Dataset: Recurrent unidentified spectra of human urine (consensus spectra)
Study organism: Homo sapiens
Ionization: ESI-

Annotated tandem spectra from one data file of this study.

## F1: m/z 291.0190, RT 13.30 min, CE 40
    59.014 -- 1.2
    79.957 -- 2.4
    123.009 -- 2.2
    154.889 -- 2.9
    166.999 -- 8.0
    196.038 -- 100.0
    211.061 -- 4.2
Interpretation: Composition C10H11O8S-; not identified further.

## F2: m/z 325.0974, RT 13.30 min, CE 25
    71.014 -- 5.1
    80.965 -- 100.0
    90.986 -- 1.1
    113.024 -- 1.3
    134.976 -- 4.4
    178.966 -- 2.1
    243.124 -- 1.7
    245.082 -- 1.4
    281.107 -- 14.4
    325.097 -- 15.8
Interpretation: Assigned ions: 281.107 C11H21O6S-, 80.965 HO3S-. Likely formula C12H22O8S ([M-H]-, ion C12H21O8S-). Class: Fatty Acyls.

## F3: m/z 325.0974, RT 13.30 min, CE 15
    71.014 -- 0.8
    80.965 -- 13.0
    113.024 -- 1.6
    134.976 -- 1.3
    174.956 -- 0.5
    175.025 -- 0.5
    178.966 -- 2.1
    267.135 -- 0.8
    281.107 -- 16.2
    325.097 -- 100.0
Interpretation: Fragment formulas: 281.107 C11H21O6S-, 178.966 C4H3O6S-, 113.024 C5H5O3-, 80.965 HO3S-. Likely formula C12H22O8S ([M-H]-, ion C12H21O8S-).

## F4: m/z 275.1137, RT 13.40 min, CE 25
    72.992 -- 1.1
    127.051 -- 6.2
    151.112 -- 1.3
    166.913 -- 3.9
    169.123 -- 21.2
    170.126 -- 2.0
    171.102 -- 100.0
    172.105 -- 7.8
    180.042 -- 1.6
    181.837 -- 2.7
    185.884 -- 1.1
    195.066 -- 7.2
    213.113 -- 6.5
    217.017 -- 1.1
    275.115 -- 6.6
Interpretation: Fragment formulas: 195.066 C10H11O4-, 171.102 C9H15O3-, 169.123 C10H17O2-. Likely formula C12H20O7 ([M-H]-, ion C12H19O7-).
Ranked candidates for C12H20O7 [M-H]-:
  2-hydroxynonane-1,2,3-tricarboxylic acid, CCCCCCC(C(=O)O)C(O)(CC(=O)O)C(=O)O, p=0.34
  not listed, p=0.66

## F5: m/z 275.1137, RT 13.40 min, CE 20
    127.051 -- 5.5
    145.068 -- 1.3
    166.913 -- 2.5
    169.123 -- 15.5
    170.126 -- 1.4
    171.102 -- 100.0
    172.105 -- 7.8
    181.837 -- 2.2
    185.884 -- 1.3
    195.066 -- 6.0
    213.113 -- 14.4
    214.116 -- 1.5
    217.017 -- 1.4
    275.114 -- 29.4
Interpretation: Fragments: 171.102 C9H15O3-, 169.123 C10H17O2-. Likely formula C12H20O7 ([M-H]-, ion C12H19O7-).
Ranked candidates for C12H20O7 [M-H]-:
  2-hydroxynonane-1,2,3-tricarboxylic acid, CCCCCCC(C(=O)O)C(O)(CC(=O)O)C(=O)O, p=0.34
  not listed, p=0.66

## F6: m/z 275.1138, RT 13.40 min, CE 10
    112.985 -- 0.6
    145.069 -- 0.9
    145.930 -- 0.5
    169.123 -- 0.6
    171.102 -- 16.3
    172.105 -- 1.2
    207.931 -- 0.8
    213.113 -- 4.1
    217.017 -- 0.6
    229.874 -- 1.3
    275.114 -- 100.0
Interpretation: Peaks explained: 213.113 C11H17O4-, 171.102 C9H15O3-. Likely formula C12H20O7 ([M-H]-, ion C12H19O7-).
Ranked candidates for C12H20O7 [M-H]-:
  2-hydroxynonane-1,2,3-tricarboxylic acid, CCCCCCC(C(=O)O)C(O)(CC(=O)O)C(=O)O, p=0.34
  not listed, p=0.66

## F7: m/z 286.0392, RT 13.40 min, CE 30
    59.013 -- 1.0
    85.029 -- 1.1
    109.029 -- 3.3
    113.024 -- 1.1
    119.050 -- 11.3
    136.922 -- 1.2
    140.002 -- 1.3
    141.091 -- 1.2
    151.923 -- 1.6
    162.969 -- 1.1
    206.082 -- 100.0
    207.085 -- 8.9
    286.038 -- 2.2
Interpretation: Fragments: 206.082 C11H12NO3-, 119.050 C8H7O-. Likely formula C11H13NO6S ([M-H]-, ion C11H12NO6S-).
Ranked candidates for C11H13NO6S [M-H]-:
  O=C(C=Cc1ccc(OS(=O)(=O)O)cc1)NCCO (in silico), p=0.11
  not listed, p=0.89

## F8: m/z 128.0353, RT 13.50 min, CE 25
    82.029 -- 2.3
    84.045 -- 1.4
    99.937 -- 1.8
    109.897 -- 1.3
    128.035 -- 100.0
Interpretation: Fragments: 84.045 C4H6NO-, 82.029 C4H4NO-. Composition C5H6NO3-; not identified further.

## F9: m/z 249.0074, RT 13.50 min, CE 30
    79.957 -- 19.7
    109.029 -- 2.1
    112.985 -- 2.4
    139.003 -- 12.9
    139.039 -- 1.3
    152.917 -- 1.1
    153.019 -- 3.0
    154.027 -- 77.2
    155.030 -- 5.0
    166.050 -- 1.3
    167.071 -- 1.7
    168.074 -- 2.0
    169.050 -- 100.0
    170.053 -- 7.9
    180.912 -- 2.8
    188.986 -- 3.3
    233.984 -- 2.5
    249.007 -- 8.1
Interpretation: Likely formula C8H10O7S ([M-H]-, ion C8H9O7S-). Class: Organic sulfuric acids and derivatives.

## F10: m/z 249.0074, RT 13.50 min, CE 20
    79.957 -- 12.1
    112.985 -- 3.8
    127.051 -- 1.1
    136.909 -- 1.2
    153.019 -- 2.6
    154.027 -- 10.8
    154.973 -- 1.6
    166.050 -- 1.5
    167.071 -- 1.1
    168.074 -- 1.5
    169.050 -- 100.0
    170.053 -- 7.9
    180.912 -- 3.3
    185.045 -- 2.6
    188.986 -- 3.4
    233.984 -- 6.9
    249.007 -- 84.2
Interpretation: Likely formula C8H10O7S ([M-H]-, ion C8H9O7S-). Class: Organic sulfuric acids and derivatives.

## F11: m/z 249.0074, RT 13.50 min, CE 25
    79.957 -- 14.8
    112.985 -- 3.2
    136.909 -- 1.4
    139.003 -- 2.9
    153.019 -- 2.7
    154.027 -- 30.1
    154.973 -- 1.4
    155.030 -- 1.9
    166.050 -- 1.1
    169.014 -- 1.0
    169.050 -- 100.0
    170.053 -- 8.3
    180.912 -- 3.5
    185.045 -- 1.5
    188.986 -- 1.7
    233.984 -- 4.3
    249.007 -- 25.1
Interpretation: Likely formula C8H10O7S ([M-H]-, ion C8H9O7S-). Class: Organic sulfuric acids and derivatives.

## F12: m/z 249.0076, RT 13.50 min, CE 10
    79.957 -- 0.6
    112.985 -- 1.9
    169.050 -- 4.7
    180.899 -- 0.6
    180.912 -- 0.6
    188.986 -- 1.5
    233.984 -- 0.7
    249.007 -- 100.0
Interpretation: Peaks explained: 188.986 C6H5O5S-, 169.050 C8H9O4-. Composition C8H9O7S-; not identified further. Class: Organic sulfuric acids and derivatives.

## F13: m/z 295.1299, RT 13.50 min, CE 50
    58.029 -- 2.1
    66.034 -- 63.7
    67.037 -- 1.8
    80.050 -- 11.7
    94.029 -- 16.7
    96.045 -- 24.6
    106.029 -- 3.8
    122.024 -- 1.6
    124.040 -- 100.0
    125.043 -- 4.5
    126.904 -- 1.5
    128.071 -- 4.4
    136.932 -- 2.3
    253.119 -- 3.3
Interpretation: Assigned ions: 124.040 C6H6NO2-, 66.034 C4H4N-. Likely formula C14H20N2O5 ([M-H]-, ion C14H19N2O5-).

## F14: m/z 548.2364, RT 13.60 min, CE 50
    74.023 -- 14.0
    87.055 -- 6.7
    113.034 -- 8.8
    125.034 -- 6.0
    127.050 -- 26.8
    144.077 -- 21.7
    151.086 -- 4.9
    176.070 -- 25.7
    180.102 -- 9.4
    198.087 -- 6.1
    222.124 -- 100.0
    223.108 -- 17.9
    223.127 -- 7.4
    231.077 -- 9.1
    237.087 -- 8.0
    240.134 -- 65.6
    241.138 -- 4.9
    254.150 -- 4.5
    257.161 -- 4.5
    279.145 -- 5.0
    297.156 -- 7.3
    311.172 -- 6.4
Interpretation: Peaks explained: 240.134 C11H18N3O3-, 237.087 C11H13N2O4-, 231.077 C12H11N2O3-, 223.108 C11H15N2O3-, 222.124 C11H16N3O2-, 198.087 C8H12N3O3-. Likely formula C25H35N5O9 ([M-H]-, ion C25H34N5O9-). Class: Polypeptides.

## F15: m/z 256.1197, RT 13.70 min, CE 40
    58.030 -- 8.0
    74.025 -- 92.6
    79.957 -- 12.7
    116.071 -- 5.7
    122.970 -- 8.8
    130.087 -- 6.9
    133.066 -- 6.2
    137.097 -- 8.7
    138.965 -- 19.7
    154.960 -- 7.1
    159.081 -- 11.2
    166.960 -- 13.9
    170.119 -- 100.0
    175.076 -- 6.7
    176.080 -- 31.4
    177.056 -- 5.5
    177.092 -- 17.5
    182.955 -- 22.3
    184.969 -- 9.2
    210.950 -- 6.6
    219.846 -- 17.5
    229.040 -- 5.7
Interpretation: Main product ions: 170.119 C9H16NO2-, 74.025 C2H4NO2-. Likely formula C12H19NO5 ([M-H]-, ion C12H18NO5-). Class: Carboxylic acids and derivatives.

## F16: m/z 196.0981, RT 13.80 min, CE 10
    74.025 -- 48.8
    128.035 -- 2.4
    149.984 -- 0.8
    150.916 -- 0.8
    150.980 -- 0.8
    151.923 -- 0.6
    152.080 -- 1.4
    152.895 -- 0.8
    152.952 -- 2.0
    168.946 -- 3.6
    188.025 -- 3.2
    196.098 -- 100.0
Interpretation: Main product ions: 128.035 C5H6NO3-, 74.025 C2H4NO2-. Likely formula C10H15NO3 ([M-H]-, ion C10H14NO3-). Class: Carboxylic acids and derivatives.

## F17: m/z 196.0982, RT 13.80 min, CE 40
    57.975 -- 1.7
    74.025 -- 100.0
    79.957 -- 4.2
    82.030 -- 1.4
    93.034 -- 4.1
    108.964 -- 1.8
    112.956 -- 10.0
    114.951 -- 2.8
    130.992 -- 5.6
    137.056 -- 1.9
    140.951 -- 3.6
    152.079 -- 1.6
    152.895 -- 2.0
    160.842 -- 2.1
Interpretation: Assigned ions: 93.034 C6H5O-, 74.025 C2H4NO2-. Likely formula C10H15NO3 ([M-H]-, ion C10H14NO3-). Class: Carboxylic acids and derivatives.

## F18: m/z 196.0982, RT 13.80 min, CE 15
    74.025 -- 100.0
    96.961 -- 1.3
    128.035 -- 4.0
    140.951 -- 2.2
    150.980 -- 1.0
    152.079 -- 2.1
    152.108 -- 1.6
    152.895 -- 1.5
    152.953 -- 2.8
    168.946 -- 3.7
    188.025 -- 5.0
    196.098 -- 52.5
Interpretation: Likely formula C10H15NO3 ([M-H]-, ion C10H14NO3-). Class: Carboxylic acids and derivatives.

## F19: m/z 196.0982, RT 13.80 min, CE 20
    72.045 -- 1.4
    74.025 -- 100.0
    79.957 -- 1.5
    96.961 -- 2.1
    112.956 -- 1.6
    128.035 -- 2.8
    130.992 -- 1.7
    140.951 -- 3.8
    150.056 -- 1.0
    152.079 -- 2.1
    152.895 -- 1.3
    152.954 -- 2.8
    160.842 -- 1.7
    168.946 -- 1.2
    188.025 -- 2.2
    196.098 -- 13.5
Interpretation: Likely formula C10H15NO3 ([M-H]-, ion C10H14NO3-). Class: Carboxylic acids and derivatives.

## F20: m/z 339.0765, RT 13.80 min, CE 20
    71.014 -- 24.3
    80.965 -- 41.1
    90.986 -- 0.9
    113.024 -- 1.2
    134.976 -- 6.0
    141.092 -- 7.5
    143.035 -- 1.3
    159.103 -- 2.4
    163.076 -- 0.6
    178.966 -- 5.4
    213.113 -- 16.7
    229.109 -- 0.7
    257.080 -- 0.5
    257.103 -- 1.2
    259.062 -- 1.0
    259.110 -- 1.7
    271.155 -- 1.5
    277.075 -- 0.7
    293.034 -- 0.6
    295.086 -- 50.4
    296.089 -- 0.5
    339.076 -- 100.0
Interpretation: Main product ions: 295.086 C11H19O7S-, 213.113 C11H17O4-, 80.965 HO3S-, 71.014 C3H3O2-. Likely formula C12H20O9S ([M-H]-, ion C12H19O9S-). Class: Fatty Acyls.
